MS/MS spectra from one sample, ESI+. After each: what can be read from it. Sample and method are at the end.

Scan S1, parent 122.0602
major [> 15 %]	105.0339 [C7H5O+ loss of NH3] 122.0602 [precursor] 79.0548 [C6H7+ loss of HNCO]
minor [≤ 15 %]	97.0081 95.0496 [C6H7O+ loss of HCN] 105.0703 79.0185 [C5H3O+ loss of C2H5N]
Annotation: Ion formula C7H8NO+; adduct and structure open. Class: Benzene and substituted derivatives. tR 0.7 min.

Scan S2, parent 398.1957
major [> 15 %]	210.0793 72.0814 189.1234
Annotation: No annotation. tR 1.2 min.

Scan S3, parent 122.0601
major [> 15 %]	122.0602 [precursor] 94.0656 [C6H8N+ loss of CO]
minor [≤ 15 %]	95.0496 [C6H7O+ loss of HCN] 81.0341 [C5H5O+ loss of C2H3N] 104.0499 [C7H6N+ loss of H2O] 105.0339 [C7H5O+ loss of NH3] 93.0578 82.0293 [C4H4NO+ loss of C3H4] 79.0548 [C6H7+ loss of HNCO]
Annotation: Ion formula C7H8NO+; adduct and structure open. Class: Benzene and substituted derivatives. tR 1.2 min.

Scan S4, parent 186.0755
major [> 15 %]	122.0602 [C7H8NO+ loss of CH2O2 + H2O] 186.0757 [precursor] 138.0550 [C7H8NO2+ loss of CH4O2] 168.0654 [C8H10NO3+ loss of H2O] 150.0549 [C8H8NO2+ loss of 2 H2O] 126.0534
minor [≤ 15 %]	169.0972 109.0525 94.0656 127.0867 84.0450 109.0764 110.0603 [C6H8NO+ loss of C2H4O3]
Annotation: Level 3: related to the [M+H]+ ion of a known compound, OCC(O)CNc1ccc(O)cc1, with +O -CH2 (+1.9793 Da). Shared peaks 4, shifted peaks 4. Ion C8H12NO4+, neutral C8H11NO4. Treat the relationship as a lead only. tR 1.0 min.

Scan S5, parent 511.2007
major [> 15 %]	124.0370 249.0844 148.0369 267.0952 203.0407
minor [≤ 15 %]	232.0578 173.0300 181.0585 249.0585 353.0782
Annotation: No confident match or formula. tR 1.1 min.

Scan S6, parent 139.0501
major [> 15 %]	121.0398 [C6H5N2O+ loss of H2O] 139.0501 [precursor] 93.0452 [C5H5N2+ loss of CH2O2] 95.0608 [C5H7N2+ loss of CO2]
minor [≤ 15 %]	121.0760
Annotation: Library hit: Urocanic acid; C6H6N2O2; [M+H]+; c1ncc(C=CC(=O)O)[nH]1. A positional isomer or stereoisomer could give the same spectrum. (Organoheterocyclic compounds > Azoles). tR 1.2 min.

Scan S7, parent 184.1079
major [> 15 %]	125.0710 [C6H9N2O+ loss of C2H5NO] 184.1080 [precursor]
minor [≤ 15 %]	107.0607 [C6H7N2+ loss of C2H7NO2] 95.0608 [C5H7N2+ loss of C3H7NO2] 142.0975 [C6H12N3O+ loss of C2H2O] 108.0447 [C6H6NO+ loss of C2H8N2O]
Annotation: Ion C8H14N3O2+, likely [M+H]+ of C8H13N3O2; structure open. tR 1.1 min.

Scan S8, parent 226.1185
major [> 15 %]	125.0710 [C6H9N2O+] 124.0870 [C6H10N3+] 166.0974 [C8H12N3O+ loss of C2H4O2] 148.0868 [C8H10N3+ loss of C2H6O3] 95.0608 [C5H7N2+] 110.0603 [C6H8NO+] 226.1184 [precursor] 107.0607 [C6H7N2+] 167.0813 [C8H11N2O2+ loss of C2H5NO]
minor [≤ 15 %]	108.0447 [C6H6NO+] 209.1282 96.0448 [C5H6NO+] 80.0500 [C5H6N+] 149.0707 [C8H9N2O+ loss of C2H7NO2] 138.0548 [C7H8NO2+ loss of C3H8N2O] 183.0764 [C8H11N2O3+ loss of C2H5N]
Annotation: Ion C10H16N3O3+, likely [M+H]+ of C10H15N3O3; structure open. tR 1.2 min.

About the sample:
Mass spectrometer: Q Exactive
Run type: medium control
Extract: methanol
Medium: YMS
Title: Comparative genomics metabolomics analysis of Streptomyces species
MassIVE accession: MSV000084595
